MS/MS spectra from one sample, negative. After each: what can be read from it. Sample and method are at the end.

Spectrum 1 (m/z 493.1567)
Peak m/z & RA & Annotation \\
199.098 & 100 & C10H15O4- \\
155.108 & 93 & C9H15O2- \\
361.150 & 20 & C16H25O9- (loss of C4H4O5) \\
137.097 & 11 & C9H13O- \\
301.129 & 9 & C14H21O7- (loss of C6H8O7) \\
241.108 & 9 & C12H17O5- \\
59.014 & 7 & C2H3O2- \\
87.009 & 6 & C3H3O3- \\
361.094 & 6 & C18H17O8- (loss of C2H12O6) \\
135.046 & 6 & C8H7O2- \\
133.030 & 6 & C8H5O2- \\
101.025 & 5 & C4H5O3- \\
493.153 & 4 & C20H29O14- precursor \\
73.030 & 4 &  \\
71.014 & 3 &  \\
200.101 & 3 &  \\
156.111 & 3 &  \\
87.045 & 3 &  \\
149.009 & 3 &  \\
179.035 & 3 &  \\
61.988 & 3 &  \\
112.988 & 2 &  \\
ID: Best ion formula, uncertain: C20H29O14-. CE 27.5.

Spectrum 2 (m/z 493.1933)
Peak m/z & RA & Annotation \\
155.108 & 100 & C9H15O2- \\
199.098 & 84 & C10H15O4- \\
113.025 & 21 & C5H5O3- \\
59.014 & 19 & C2H3O2- \\
293.088 & 15 & C11H17O9- \\
493.190 & 11 & C21H33O13- precursor \\
71.014 & 10 & C3H3O2- \\
89.025 & 8 & C3H5O3- \\
137.098 & 7 & C9H13O- \\
101.025 & 6 & C4H5O3- \\
73.030 & 5 & C3H5O2- \\
69.035 & 4 & C4H5O- \\
119.035 & 4 &  \\
249.098 & 4 &  \\
156.111 & 3 &  \\
161.045 & 3 &  \\
85.030 & 3 &  \\
200.101 & 3 &  \\
61.988 & 3 &  \\
433.243 & 3 &  \\
118.981 & 2 &  \\
ID: Best ion formula, uncertain: C21H33O13-. CE 27.5.

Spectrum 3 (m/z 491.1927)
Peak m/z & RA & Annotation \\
329.140 & 100 & C19H21O5- (loss of C6H10O5) \\
190.027 & 13 & C10H6O4-• \\
243.066 & 11 & C14H11O4- \\
330.143 & 7 &  \\
199.077 & 6 & C13H11O2- \\
229.050 & 3 &  \\
162.033 & 3 &  \\
118.043 & 3 &  \\
230.058 & 2 &  \\
491.192 & 2 & C25H31O10- precursor \\
244.073 & 2 &  \\
ID: Ion C25H31O10-, likely [M-H]- of C25H32O10; structure open. CE 27.5.

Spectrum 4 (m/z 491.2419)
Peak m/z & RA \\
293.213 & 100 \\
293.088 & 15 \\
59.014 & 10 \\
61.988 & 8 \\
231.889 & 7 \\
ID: No annotation. CE 27.5.

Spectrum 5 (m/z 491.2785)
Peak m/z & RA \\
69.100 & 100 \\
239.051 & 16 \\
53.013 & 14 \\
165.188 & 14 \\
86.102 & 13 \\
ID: Unassigned. CE 27.5.

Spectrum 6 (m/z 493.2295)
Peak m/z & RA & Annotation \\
59.014 & 100 & C2H3O2- \\
57.035 & 75 & C3H5O- \\
99.045 & 65 & C5H7O2- \\
361.093 & 49 &  \\
133.030 & 48 & C8H5O2- \\
101.025 & 48 & C4H5O3- \\
71.014 & 35 & C3H3O2- \\
89.025 & 34 & C3H5O3- \\
135.045 & 29 & C8H7O2- \\
179.035 & 24 & C9H7O4- \\
125.025 & 23 & C6H5O3- \\
73.030 & 22 & C3H5O2- \\
113.025 & 21 & C5H5O3- \\
178.027 & 21 & C9H6O4-• \\
493.227 & 16 & C22H37O12- precursor \\
119.035 & 15 & C4H7O4- \\
134.038 & 15 & C8H6O2-• \\
179.056 & 15 & C6H11O6- \\
161.046 & 14 & C6H9O5- \\
193.051 & 13 & C10H9O4- \\
165.056 & 13 & C9H9O3- \\
177.020 & 12 & C9H5O4- \\
ID: Ion C22H37O12-, likely [M-H]- of C22H38O12; structure open. CE 27.5.

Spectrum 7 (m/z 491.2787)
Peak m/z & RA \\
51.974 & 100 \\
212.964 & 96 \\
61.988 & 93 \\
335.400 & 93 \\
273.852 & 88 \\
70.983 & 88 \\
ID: No annotation. CE 27.5.

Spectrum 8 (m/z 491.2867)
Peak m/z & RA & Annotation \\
491.287 & 100 & C24H43O10- precursor \\
201.113 & 25 & C10H17O4- \\
59.014 & 13 & C2H3O2- \\
71.014 & 9 & C3H3O2- \\
329.233 & 7 & C18H33O5- (loss of C6H10O5) \\
101.025 & 7 & C4H5O3- \\
359.244 & 6 & C19H35O6- (loss of C5H8O4) \\
171.103 & 5 & C9H15O3- \\
85.030 & 4 & C4H5O2- \\
127.113 & 4 & C8H15O- \\
73.029 & 4 & C3H5O2- \\
89.025 & 4 & C3H5O3- \\
311.223 & 4 & C18H31O4- (loss of C6H12O6) \\
473.275 & 3 & C24H41O9- (loss of H2O) \\
125.097 & 3 & C8H13O- \\
113.024 & 3 & C5H5O3- \\
83.014 & 2 & C4H3O2- \\
155.108 & 2 & C9H15O2- \\
57.034 & 2 & C3H5O- \\
293.212 & 2 & C18H29O3- (loss of C6H14O7) \\
61.988 & 1 &  \\
165.092 & 1 & C10H13O2- \\
ID: Ion C24H43O10-, likely [M-H]- of C24H44O10; structure open. CE 27.5.

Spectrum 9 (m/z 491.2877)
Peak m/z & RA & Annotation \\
491.287 & 100 & C24H43O10- precursor \\
287.223 & 36 & C16H31O4- \\
449.276 & 33 & C22H41O9- (loss of C2H2O) \\
59.014 & 29 & C2H3O2- \\
71.014 & 16 & C3H3O2- \\
431.266 & 14 & C22H39O8- (loss of C2H4O2) \\
69.071 & 8 & C5H9- \\
85.030 & 6 & C4H5O2- \\
101.025 & 6 & C4H5O3- \\
87.009 & 5 & C3H3O3- \\
89.025 & 4 & C3H5O3- \\
113.025 & 4 & C5H5O3- \\
269.212 & 4 & C16H29O3- \\
317.088 & 3 &  \\
377.211 & 3 &  \\
73.030 & 3 & C3H5O2- \\
329.233 & 3 & C18H33O5- (loss of C6H10O5) \\
83.014 & 3 & C4H3O2- \\
293.088 & 3 & C11H17O9- (loss of C13H26O) \\
145.030 & 2 & C9H5O2- \\
61.989 & 2 &  \\
450.278 & 2 &  \\
ID: Ion formula C24H43O10-; adduct and structure open. CE 27.5.

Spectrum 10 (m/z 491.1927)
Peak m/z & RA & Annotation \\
491.193 & 100 & C25H31O10- precursor \\
59.014 & 19 & C2H3O2- \\
281.082 & 13 & C17H13O4- \\
329.140 & 12 & C19H21O5- (loss of C6H10O5) \\
71.014 & 10 & C3H3O2- \\
314.116 & 10 & C18H18O5-• \\
476.169 & 10 &  \\
269.082 & 7 & C16H13O4- \\
283.098 & 7 & C17H15O4- \\
121.030 & 6 &  \\
101.025 & 6 & C4H5O3- \\
299.093 & 6 & C17H15O5- (loss of C8H16O5) \\
315.123 & 6 & C18H19O5- (loss of C7H12O5) \\
89.025 & 5 & C3H5O3- \\
268.075 & 4 & C16H12O4-• \\
85.030 & 4 & C4H5O2- \\
343.119 & 4 & C19H19O6- (loss of C6H12O4) \\
270.089 & 3 &  \\
113.025 & 3 & C5H5O3- \\
461.144 & 3 &  \\
282.088 & 3 &  \\
255.067 & 2 & C15H11O4- \\
ID: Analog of Isolariciresinol 9'-O-glucoside (COc1cc(C2c3cc(O)c(OC)cc3CC(CO)C2COC2OC(CO)C(O)C(O)C2O)ccc1O); mass difference -30.0106, -CH2O. So [M-H]- of C25H32O10. The link is tentative. CE 27.5.

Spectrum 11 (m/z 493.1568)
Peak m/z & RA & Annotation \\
59.014 & 100 & C2H3O2- \\
71.014 & 38 & C3H3O2- \\
125.025 & 30 & C6H5O3- \\
101.024 & 28 & C4H5O3- \\
89.025 & 22 & C3H5O3- \\
163.062 & 21 & C6H11O5- \\
103.040 & 17 & C4H7O3- \\
307.104 & 17 & C12H19O9- (loss of C8H10O5) \\
73.029 & 13 & C3H5O2- \\
85.030 & 12 & C4H5O2- \\
199.098 & 12 & C10H15O4- \\
119.035 & 11 & C4H7O4- \\
97.030 & 10 & C5H5O2- \\
155.108 & 10 & C9H15O2- \\
87.009 & 8 & C3H3O3- \\
293.088 & 7 & C11H17O9- \\
135.045 & 5 & C8H7O2- \\
247.080 & 5 &  \\
113.025 & 5 & C5H5O3- \\
361.149 & 5 & C16H25O9- (loss of C4H4O5) \\
81.035 & 4 & C5H5O- \\
317.089 & 4 & C13H17O9- (loss of C7H12O5) \\
ID: Ion C20H29O14-, likely [M+HCOO]- of C19H28O12; structure open. CE 27.5.
Structure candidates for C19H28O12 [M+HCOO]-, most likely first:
  8% COc1cc(OC2OC(COC3OC(C)C(O)C(O)C3O)C(O)C(O)C2O)ccc1O
  4% COc1cc(O)ccc1OC1OC(COC2OC(C)C(O)C(O)C2O)C(O)C(O)C1O
  88% none of these

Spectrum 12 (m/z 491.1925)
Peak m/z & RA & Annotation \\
329.139 & 100 & C19H21O5- (loss of C6H10O5) \\
491.193 & 60 & C25H31O10- precursor \\
190.027 & 24 & C10H6O4-• \\
230.058 & 15 & C13H10O4-• \\
229.051 & 7 & C13H9O4- \\
162.032 & 6 &  \\
330.142 & 6 &  \\
243.066 & 5 & C14H11O4- \\
199.076 & 5 & C13H11O2- \\
313.145 & 5 & C19H21O4- (loss of C6H10O6) \\
118.043 & 5 &  \\
222.017 & 4 &  \\
185.061 & 4 & C12H9O2- \\
311.128 & 2 &  \\
ID: Ion C25H31O10-, likely [M-H]- of C25H32O10; structure open. CE 27.5.

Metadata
Organism listed for the study: Clematis chinensis
Acquired on: Q Exactive
Title: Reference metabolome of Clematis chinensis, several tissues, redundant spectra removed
